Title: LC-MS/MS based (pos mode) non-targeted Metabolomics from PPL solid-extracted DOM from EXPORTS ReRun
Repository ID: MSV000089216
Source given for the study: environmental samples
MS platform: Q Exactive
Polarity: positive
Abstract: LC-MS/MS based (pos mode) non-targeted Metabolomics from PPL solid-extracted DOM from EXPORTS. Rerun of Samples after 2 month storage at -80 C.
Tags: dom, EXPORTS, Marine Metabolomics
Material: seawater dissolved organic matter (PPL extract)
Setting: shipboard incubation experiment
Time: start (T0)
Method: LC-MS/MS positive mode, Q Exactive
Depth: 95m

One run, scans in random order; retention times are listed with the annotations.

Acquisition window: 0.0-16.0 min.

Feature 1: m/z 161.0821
54.0345=16% C3H4N+, 67.0297=10% C3H3N2+ loss of C5H6N2, 68.0501=50% C4H6N+ loss of C4H3N3, 69.0453=11% C3H5N2+ loss of C5H4N2, 79.0296=21% C4H3N2+ loss of C4H6N2, 92.0499=12% C6H6N+ loss of C2H3N3, 93.0451=81% C5H5N2+ loss of C3H4N2, 95.0608=23% C5H7N2+ loss of C3H2N2, 96.0448=29%, 119.0605=21% C7H7N2+ loss of CH2N2, 120.0558=93% C6H6N3+ loss of C2H3N, 121.0636=29% C6H7N3+•, 134.0713=22% C7H8N3+ loss of HCN, 161.0821=100% C8H9N4+ (precursor)
What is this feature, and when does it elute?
Composition C8H9N4+; not identified further. Estimated probability 1.00. RT 0.0 min.

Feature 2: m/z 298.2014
74.0971=22% C4H12N+, 80.0500=15% C5H6N+, 83.0859=22% C6H11+, 88.0397=14% C3H6NO2+, 95.0858=12% C7H11+, 126.0552=62% C6H8NO2+, 137.0964=19% C9H13O+, 168.1019=45% C9H14NO2+, 186.1125=79% C9H16NO3+, 193.1586=9% C13H21O+, 252.0865=9%, 280.0831=9%, 280.1896=44%, 298.2012=100% C16H28NO4+ (precursor)
Which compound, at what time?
Composition C16H28NO4+; not identified further. Estimated probability 1.00. RT 1.4 min.

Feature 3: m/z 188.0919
60.0451=15% C2H6NO+, 83.0496=17% C5H7O+, 84.0449=100% C4H6NO+, 84.0810=9% C5H10N+, 85.0289=16% C4H5O2+, 86.0607=12% C4H8NO+, 111.0443=15% C6H7O2+ loss of C2H7NO2, 126.0551=37% C6H8NO2+ loss of C2H6O2, 127.0992=36%, 128.0707=25% C6H10NO2+ loss of C2H4O2, 146.0814=9% C6H12NO3+ loss of C2H2O, 167.0552=12%, 171.1256=24%, 188.0908=21% C8H14NO4+ (precursor)
Annotation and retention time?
Composition C8H14NO4+; not identified further. Estimated probability 1.00. RT 1.0 min.

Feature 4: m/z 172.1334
59.0499=6% C3H7O+, 70.0657=10% C4H8N+, 84.0450=5% C4H6NO+ loss of C5H12O, 90.9037=4%, 96.0812=11% C6H10N+ loss of C3H8O2, 97.0890=6%, 112.0758=5% C6H10NO+ loss of C3H8O, 113.0838=9%, 114.0916=34% C6H12NO+ loss of C3H6O, 131.9300=3%, 136.1122=5% C9H14N+ loss of 2 H2O, 149.9404=8%, 154.1226=21% C9H16NO+ loss of H2O, 172.1332=100% C9H18NO2+ (precursor)
Identity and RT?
Composition C9H18NO2+; not identified further. Estimated probability 0.99. RT 0.9 min.

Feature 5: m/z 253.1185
60.0450=11% C2H6NO+, 120.0805=14% C8H10N+, 161.0597=6% C10H9O2+ loss of C2H8N2O2, 166.0858=10% C9H12NO2+ loss of C3H5NO2, 175.0873=7% C10H11N2O+ loss of C2H6O3, 193.0972=12% C10H13N2O2+ loss of C2H4O2, 203.0820=17% C11H11N2O2+ loss of CH6O2, 207.1130=11% C11H15N2O2+ loss of CH2O2, 208.0957=7%, 217.0982=20% C12H13N2O2+ loss of 2 H2O, 221.0921=26% C11H13N2O3+ loss of CH4O, 235.1081=31% C12H15N2O3+ loss of H2O, 235.1455=7%, 253.1185=100% C12H17N2O4+ (precursor)
Which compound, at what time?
Composition C12H17N2O4+; not identified further. Estimated probability 1.00. RT 1.4 min.

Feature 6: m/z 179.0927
68.0501=8% C4H6N+, 69.0452=1%, 95.0608=36% C5H7N2+ loss of C3H4N2O, 96.0560=2%, 110.0717=5% C5H8N3+ loss of C3H3NO, 120.0556=5% C6H6N3+ loss of C2H5NO, 137.0822=100% C6H9N4+ loss of C2H2O, 161.0822=5% C8H9N4+ loss of H2O, 179.0924=13% C8H11N4O+ (precursor)
What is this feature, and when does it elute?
Composition C8H11N4O+; not identified further. Estimated probability 1.00. RT 0.1 min.

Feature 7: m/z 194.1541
58.0658=1%, 72.9377=3%, 105.0704=2% C8H9+ loss of C4H11NO, 113.9640=7%, 121.0888=9% C8H11N+•, 131.9745=5%, 135.0446=4%, 147.1169=41% C11H15+ loss of CH5NO, 148.0761=2%, 159.1170=3% C12H15+ loss of H2O + NH3, 162.0915=2%, 176.0706=6%, 176.1069=2%, 194.1537=100% C12H20NO+ (precursor)
Annotation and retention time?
Composition C12H20NO+; not identified further. Estimated probability 0.91. RT 1.1 min.

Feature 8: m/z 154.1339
57.0454=100% C2H5N2+ loss of C6H11N, 57.0707=17% C4H9+ loss of C4H7N3, 71.0609=3%, 88.9354=1%, 96.0811=5% C6H10N+ loss of C2H6N2, 98.0717=43% C4H8N3+ loss of C4H8, 113.1075=13% C6H13N2+ loss of C2H3N, 154.1340=67% C8H16N3+ (precursor)
What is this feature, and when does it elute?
Ion C8H16N3+, likely [M+H]+ of C8H15N3; structure open. Estimated probability 0.90. RT 0.2 min.

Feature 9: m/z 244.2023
55.0547=4%, 83.0859=5% C6H11+, 100.0759=4% C5H10NO+, 100.1125=100% C6H14N+, 114.0917=18% C6H12NO+, 117.1387=5% C6H17N2+, 128.0708=6% C6H10NO2+, 131.1179=7% C6H15N2O+, 179.9811=6%, 197.9916=7%, 198.9268=6%, 209.1650=18% C12H21N2O+ loss of H2O + NH3, 227.1754=22% C12H23N2O2+ loss of NH3, 244.2017=50% C12H26N3O2+ (precursor)
What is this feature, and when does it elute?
Ion C12H26N3O2+, likely [M+H]+ of C12H25N3O2; structure open. Estimated probability 0.85. RT 0.9 min.
Candidates for C12H25N3O2 [M+H]+, with the chance of each: N'-(6-aminohexyl)hexanediamide, NCCCCCCNC(=O)CCCCC(N)=O, p=0.27; not listed, p=0.73

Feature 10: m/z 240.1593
136.0753=6% C8H10NO+, 142.0862=12% C7H12NO2+ loss of C6H10O, 152.0702=5% C8H10NO2+ loss of C5H12O, 166.0867=6% C9H12NO2+ loss of C4H10O, 180.0654=9%, 180.1010=10%, 180.1377=5%, 194.0815=12%, 194.1169=5%, 204.1383=7% C13H18NO+ loss of 2 H2O, 222.0750=8%, 222.1123=10%, 222.1488=16% C13H20NO2+ loss of H2O, 240.1591=100% C13H22NO3+ (precursor)
Identity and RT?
Composition C13H22NO3+; not identified further. Estimated probability 0.98. RT 1.5 min.

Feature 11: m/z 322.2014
71.0496=1% C4H7O+, 74.0969=5% C4H12N+, 110.0602=1% C6H8NO+, 122.0965=1% C8H12N+, 123.1044=7%, 140.1067=2% C8H14NO+, 192.1741=4%, 230.0811=1%, 276.0887=2%, 304.0799=2%, 304.1233=3%, 304.1903=2%, 305.1124=2%, 322.2009=100% C18H28NO4+ (precursor)
Which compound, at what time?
Composition C18H28NO4+; not identified further. Estimated probability 0.99. RT 1.4 min.

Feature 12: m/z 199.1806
55.0548=2%, 57.0705=1%, 69.0703=1%, 72.0449=7% C3H6NO+, 74.0970=100% C4H12N+, 83.0861=7% C6H11+, 100.0760=34% C5H10NO+ loss of C6H13N, 100.9286=1%, 117.1028=2%, 128.9510=2%, 146.9614=2%, 153.9797=3%, 175.9614=3%, 199.1807=25% C11H23N2O+ (precursor)
Identity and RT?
Ion C11H23N2O+, likely [M+H]+ of C11H22N2O; structure open. Estimated probability 0.96. RT 0.4 min.
Candidates for C11H22N2O [M+H]+, with the chance of each: 3-cyclohexyl-1,1-diethylurea, CCN(CC)C(=O)NC1CCCCC1, p=0.20; not listed, p=0.80

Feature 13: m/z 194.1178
58.0658=3% C3H8N+, 72.9377=5%, 113.9639=10%, 121.0889=7% C8H11N+•, 131.9746=6%, 134.0594=3% C8H8NO+ loss of C3H8O, 135.0440=9% C8H7O2+ loss of C3H9N, 138.0662=5%, 148.0753=3% C9H10NO+ loss of C2H6O, 166.0974=3%, 176.0702=5%, 176.1066=11% C11H14NO+ loss of H2O, 177.0654=2%, 194.1185=100% C11H16NO2+ (precursor)
Which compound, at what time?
Composition C11H16NO2+; not identified further. Estimated probability 0.91. RT 1.0 min.

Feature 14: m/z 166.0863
82.0292=9% C4H4NO+ loss of C5H8O, 120.0446=11% C7H6NO+ loss of C2H6O, 120.0809=6% C8H10N+ loss of CH2O2, 122.0600=6% C7H8NO+ loss of C2H4O, 123.0682=12% C7H9NO+•, 124.0758=3% C7H10NO+ loss of C2H2O, 124.0868=4%, 134.0599=6% C8H8NO+ loss of CH4O, 138.0546=3% C7H8NO2+ loss of C2H4, 138.0912=6% C8H12NO+ loss of CO, 140.0711=3% C7H10NO2+ loss of C2H2, 142.9668=7%, 151.0628=27% C8H9NO2+•, 166.0862=100% C9H12NO2+ (precursor)
Annotation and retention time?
Composition C9H12NO2+; not identified further. Estimated probability 1.00. RT 1.3 min.

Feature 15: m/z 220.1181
60.0450=8% C2H6NO+, 82.0651=8% C5H8N+, 83.0494=13% C5H7O+, 84.0446=13% C4H6NO+, 86.0603=7% C4H8NO+, 98.0601=7% C5H8NO+, 110.0602=12% C6H8NO+, 111.0444=51% C6H7O2+, 126.0552=20% C6H8NO2+ loss of C3H10O3, 128.0708=100% C6H10NO2+ loss of C3H8O3, 170.0813=90% C8H12NO3+ loss of CH6O2, 188.0908=7%, 202.1223=9%, 203.0819=9%
Identity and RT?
Ion C9H18NO5+, likely [M+H]+ of C9H17NO5; structure open. Likely class: Organooxygen compounds. Estimated probability 0.96. RT 1.2 min.

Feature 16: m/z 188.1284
60.0451=3% C2H6NO+, 70.0657=4% C4H8N+, 83.0497=4% C5H7O+, 84.0449=21% C4H6NO+, 84.0813=8% C5H10N+, 85.0289=4% C4H5O2+, 98.0603=3% C5H8NO+ loss of C4H10O2, 111.0443=4% C6H7O2+ loss of C3H11NO, 126.0550=4% C6H8NO2+ loss of C3H10O, 126.0915=9% C7H12NO+ loss of C2H6O2, 127.0993=36%, 128.0708=4% C6H10NO2+ loss of C3H8O, 171.1254=26%, 188.1281=100% C9H18NO3+ (precursor)
Which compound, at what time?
Composition C9H18NO3+; not identified further. Estimated probability 0.99. RT 0.9 min.

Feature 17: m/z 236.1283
60.0451=2% C2H6NO+, 84.0449=2% C4H6NO+, 98.0605=2% C5H8NO+, 99.0445=2% C5H7O2+, 126.0550=3% C6H8NO2+, 138.0553=2% C7H8NO2+ loss of C6H10O, 176.1070=6% C11H14NO+ loss of C2H4O2, 190.0861=2% C11H12NO2+ loss of C2H6O, 190.1225=2% C12H16NO+ loss of CH2O2, 200.1073=2% C13H14NO+ loss of 2 H2O, 212.9494=2%, 218.0813=1%, 218.1192=5%, 236.1282=100% C13H18NO3+ (precursor)
Which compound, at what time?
Composition C13H18NO3+; not identified further. Estimated probability 0.99. RT 0.8 min.

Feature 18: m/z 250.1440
98.0603=3% C5H8NO+, 101.0600=40% C5H9O2+, 111.0444=3% C6H7O2+, 126.0551=4% C6H8NO2+, 140.0708=3% C7H10NO2+, 141.0547=2% C7H9O3+, 176.1070=3% C11H14NO+ loss of C3H6O2, 190.0852=2%, 190.1227=4% C12H16NO+ loss of C2H4O2, 204.1010=5%, 219.2451=4%, 232.0946=5%, 232.1349=6%, 250.1437=100% C14H20NO3+ (precursor)
What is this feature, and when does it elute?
Composition C14H20NO3+; not identified further. Estimated probability 0.94. RT 1.1 min.

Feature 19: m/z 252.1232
148.0753=3%, 148.9773=3%, 178.0854=3%, 190.0859=3%, 192.1021=7% C11H14NO2+ loss of C2H4O2, 194.1198=3%, 206.0811=4%, 206.1178=6% C12H16NO2+ loss of CH2O2, 206.1540=3%, 216.1031=3%, 220.0965=5% C12H14NO3+ loss of CH4O, 234.1125=100% C13H16NO3+ loss of H2O, 234.1517=4%, 252.1244=44% C13H18NO4+ (precursor)
Identity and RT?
Ion C13H18NO4+, likely [M+H]+ of C13H17NO4; structure open. Estimated probability 0.89. RT 1.3 min.

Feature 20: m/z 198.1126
110.0601=2%, 120.0446=7% C7H6NO+ loss of C3H10O2, 122.0601=4% C7H8NO+ loss of C3H8O2, 123.0681=9%, 124.0759=1%, 134.0605=3%, 138.1277=3%, 142.1591=2%, 151.0629=22% C8H9NO2+•, 152.0710=2%, 152.1430=1%, 166.0863=100% C9H12NO2+ loss of CH4O, 180.1386=1%, 198.1125=4% C10H16NO3+ (precursor)
What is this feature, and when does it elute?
Ion C10H16NO3+, likely [M+H]+ of C10H15NO3; structure open. Estimated probability 0.98. RT 1.3 min.

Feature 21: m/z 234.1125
60.0449=2% C2H6NO+, 73.0288=2% C3H5O2+, 83.0492=2% C5H7O+, 99.0442=4% C5H7O2+, 160.1118=2% C11H14N+ loss of C2H2O3, 161.1199=2%, 173.0836=3%, 188.1070=34% C12H14NO+ loss of CH2O2, 190.1224=4% C12H16NO+ loss of CO2, 206.1164=3%, 216.0640=2%, 216.1019=16% C13H14NO2+ loss of H2O, 216.1385=2%, 234.1121=100% C13H16NO3+ (precursor)
What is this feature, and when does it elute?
Composition C13H16NO3+; not identified further. Estimated probability 1.00. RT 1.5 min.

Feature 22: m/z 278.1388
111.0439=2% C6H7O2+, 134.0968=2% C9H12N+, 178.0859=2% C10H12NO2+, 196.0968=2% C10H14NO3+ loss of C5H6O, 204.1016=3% C12H14NO2+ loss of C3H6O2, 218.1182=2% C13H16NO2+ loss of C2H4O2, 220.8935=5%, 232.0960=2%, 232.1338=3% C14H18NO2+ loss of CH2O2, 234.1485=2% C14H20NO2+ loss of CO2, 246.1105=3%, 260.1286=5% C15H18NO3+ loss of H2O, 260.1655=2%, 278.1384=100% C15H20NO4+ (precursor)
Identity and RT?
Composition C15H20NO4+; not identified further. Estimated probability 0.99. RT 1.4 min.

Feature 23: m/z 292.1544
74.0972=2% C4H12N+, 84.0811=3% C5H10N+, 96.0812=2% C6H10N+, 100.0396=2% C4H6NO2+, 192.1032=2% C11H14NO2+, 204.1023=2% C12H14NO2+ loss of C4H8O2, 228.1015=2% C14H14NO2+ loss of C2H8O2, 232.1342=2% C14H18NO2+ loss of C2H4O2, 246.1499=2% C15H20NO2+ loss of CH2O2, 256.1344=2% C16H18NO2+ loss of 2 H2O, 274.1108=4%, 274.1447=11% C16H20NO3+ loss of H2O, 275.1041=3%, 292.1551=100% C16H22NO4+ (precursor)
Which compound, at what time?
Composition C16H22NO4+; not identified further. Estimated probability 0.98. RT 1.4 min.

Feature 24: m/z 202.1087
55.0635=5%, 120.0563=10% C6H6N3+ loss of C4H6N2, 161.0821=100% C8H9N4+ loss of C2H3N, 170.9895=5%, 179.0926=53%, 202.1078=10% C10H12N5+ (precursor)
Which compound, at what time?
Composition C10H12N5+; not identified further. Estimated probability 1.00. RT 0.1 min.

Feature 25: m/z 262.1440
74.0970=9% C4H12N+, 129.0743=1%, 146.0964=2% C10H12N+, 164.9203=2%, 170.0999=2%, 192.1015=4% C11H14NO2+ loss of C4H6O, 198.1282=2% C14H16N+ loss of CH2O2 + H2O, 202.1228=2% C13H16NO+ loss of C2H4O2, 216.1015=3% C13H14NO2+ loss of C2H6O, 220.1358=2%, 220.1603=2%, 244.0963=3%, 244.1328=4%, 262.1436=100% C15H20NO3+ (precursor)
What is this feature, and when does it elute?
Composition C15H20NO3+; not identified further. Estimated probability 1.00. RT 1.0 min.

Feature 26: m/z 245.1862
55.0549=5% C4H7+, 83.0861=7% C6H11+, 100.1125=100% C6H14N+, 101.0601=3%, 111.0444=2%, 117.1389=6% C6H17N2+, 144.0658=5% C6H10NO3+, 182.1541=3%, 198.9263=2%, 203.1020=3%, 209.1649=14% C12H21N2O+ loss of 2 H2O, 210.1490=3%, 227.1753=7% C12H23N2O2+ loss of H2O, 245.1866=45% C12H25N2O3+ (precursor)
What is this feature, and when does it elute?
Ion C12H25N2O3+, likely [M+H]+ of C12H24N2O3; structure open. Estimated probability 0.98. RT 1.2 min.
Candidates for C12H24N2O3 [M+H]+, with the chance of each: 6-(6-aminohexylamino)-6-oxohexanoic acid, NCCCCCCNC(=O)CCCCC(=O)O (in silico), p=0.22; not listed, p=0.78

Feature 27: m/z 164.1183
55.0549=3% C4H7+, 82.0657=18% C5H8N+ loss of C4H6N2, 123.0919=52% C7H11N2+ loss of C2H3N, 164.1183=100% C9H14N3+ (precursor)
Identity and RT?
Composition C9H14N3+; not identified further. Estimated probability 1.00. RT 0.3 min.

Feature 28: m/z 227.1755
55.0548=5% C4H7+, 69.0701=2%, 74.0970=4%, 83.0859=10% C6H11+, 100.1125=100% C6H14N+, 153.8783=2%, 203.8952=4%, 203.9387=2%, 209.1642=18%, 221.9046=33%, 227.1751=24% C12H23N2O2+ (precursor)
Identity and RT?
Composition C12H23N2O2+; not identified further. Estimated probability 0.99. RT 0.3 min.
Candidates for C12H22N2O2 [M+H]+, with the chance of each: 1,8-diazacyclotetradecane-2,7-dione, O=C1CCCCC(=O)NCCCCCCN1, p=0.40; not listed, p=0.60

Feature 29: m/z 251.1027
162.0912=4% C10H12NO+ loss of C2H3NO3, 189.1387=7%, 190.0859=7% C11H12NO2+ loss of CH3NO2, 205.0495=3% C11H9O4+ loss of CH6N2, 205.0981=10% C11H13N2O2+ loss of CH2O2, 205.1332=3%, 206.1181=3%, 207.1149=3%, 219.1472=8%, 223.1077=4% C11H15N2O3+ loss of CO, 233.0922=37% C12H13N2O3+ loss of H2O, 233.1279=12%, 234.0752=3%, 251.1021=100% C12H15N2O4+ (precursor)
What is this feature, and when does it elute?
Composition C12H15N2O4+; not identified further. Estimated probability 0.98. RT 1.5 min.

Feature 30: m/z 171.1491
55.0548=12% C4H7+, 62.0937=2%, 69.0704=4% C5H9+, 72.0450=90% C3H6NO+ loss of C6H13N, 83.0861=25% C6H11+ loss of C3H8N2O, 86.0242=2%, 89.0714=100% C3H9N2O+ loss of C6H10, 136.0541=2%, 171.1492=81% C9H19N2O+ (precursor)
What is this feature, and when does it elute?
Ion C9H19N2O+, likely [M+H]+ of C9H18N2O; structure open. Estimated probability 0.90. RT 0.2 min.
Candidates for C9H18N2O [M+H]+, with the chance of each: 3-Cyclohexyl-1,1-dimethylurea, CN(C)C(=O)NC1CCCCC1, p=0.14; not listed, p=0.86
